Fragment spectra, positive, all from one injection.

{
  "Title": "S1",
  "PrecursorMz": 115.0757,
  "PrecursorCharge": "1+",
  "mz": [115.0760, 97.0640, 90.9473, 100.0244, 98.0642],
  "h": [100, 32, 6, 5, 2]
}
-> C6H11O2+; most likely C6H10O2 as [M+H]+. No structure assigned. Eluted at 132 s.
Peaks:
- 115.0760 = precursor
- 97.0640 = C6H9O+ loss of H2O
Possible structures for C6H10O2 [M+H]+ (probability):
- Hexane-2,5-dione, CC(=O)CCC(C)=O (0.18)
- 5-Hexanolide, CC1CCCC(=O)O1 (0.04)
- Gamma-Caprolactone, CCC1CCC(=O)O1 (0.03)
- not listed (0.75)

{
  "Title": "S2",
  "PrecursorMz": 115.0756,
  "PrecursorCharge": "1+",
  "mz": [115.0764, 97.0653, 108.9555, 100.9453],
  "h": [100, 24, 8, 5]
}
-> C6H11O2+; most likely C6H10O2 as [M+H]+. No structure assigned. Eluted at 136 s.
Peaks:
- 115.0764 = precursor
- 97.0653 = C6H9O+ loss of H2O
Possible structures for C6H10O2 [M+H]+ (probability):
- Caprolactone, O=C1CCCCCO1 (0.08)
- Gamma-Caprolactone, CCC1CCC(=O)O1 (0.05)
- 5-Hexanolide, CC1CCCC(=O)O1 (0.03)
- not listed (0.84)

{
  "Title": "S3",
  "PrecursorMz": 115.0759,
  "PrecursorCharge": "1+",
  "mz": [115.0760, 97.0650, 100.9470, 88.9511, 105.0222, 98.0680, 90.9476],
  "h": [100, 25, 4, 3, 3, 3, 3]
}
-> C6H11O2+; most likely C6H10O2 as [M+H]+. No structure assigned. Eluted at 134 s.
Peaks:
- 115.0760 = precursor
- 97.0650 = C6H9O+ loss of H2O
Possible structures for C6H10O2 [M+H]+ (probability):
- Caprolactone, O=C1CCCCCO1 (0.31)
- 5-Hexanolide, CC1CCCC(=O)O1 (0.04)
- Hexane-2,5-dione, CC(=O)CCC(C)=O (0.04)
- Gamma-Caprolactone, CCC1CCC(=O)O1 (0.03)
- not listed (0.58)

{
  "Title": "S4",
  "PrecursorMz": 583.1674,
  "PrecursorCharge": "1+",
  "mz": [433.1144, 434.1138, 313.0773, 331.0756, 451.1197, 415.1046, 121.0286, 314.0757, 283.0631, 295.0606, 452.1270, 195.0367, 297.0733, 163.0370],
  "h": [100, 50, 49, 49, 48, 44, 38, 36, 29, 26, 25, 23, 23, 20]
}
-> The ion is C26H31O15+. Eluted at 203 s.
Peaks:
- 451.1197 = C21H23O11+ loss of C5H8O4
- 313.0773 = C10H17O11+
- 297.0733 = C17H13O5+
- 295.0606 = C17H11O5+
- 283.0631 = C9H15O10+
- 121.0286 = C7H5O2+

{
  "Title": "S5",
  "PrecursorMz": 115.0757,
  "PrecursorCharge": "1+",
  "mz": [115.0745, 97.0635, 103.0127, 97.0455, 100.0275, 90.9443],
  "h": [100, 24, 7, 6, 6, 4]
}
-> C6H11O2+; most likely C6H10O2 as [M+H]+. No structure assigned. Eluted at 131 s.
Peaks:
- 115.0745 = precursor
- 97.0635 = C6H9O+ loss of H2O
Possible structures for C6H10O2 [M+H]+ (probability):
- Gamma-Caprolactone, CCC1CCC(=O)O1 (0.27)
- not listed (0.73)

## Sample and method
Source: Citrus medica
Mass spectrometer: maXis 4G
Preparation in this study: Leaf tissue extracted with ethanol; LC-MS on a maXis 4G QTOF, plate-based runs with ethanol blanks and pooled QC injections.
Sample: strain: Citron; material: leaf; extract: ethanol
Dataset: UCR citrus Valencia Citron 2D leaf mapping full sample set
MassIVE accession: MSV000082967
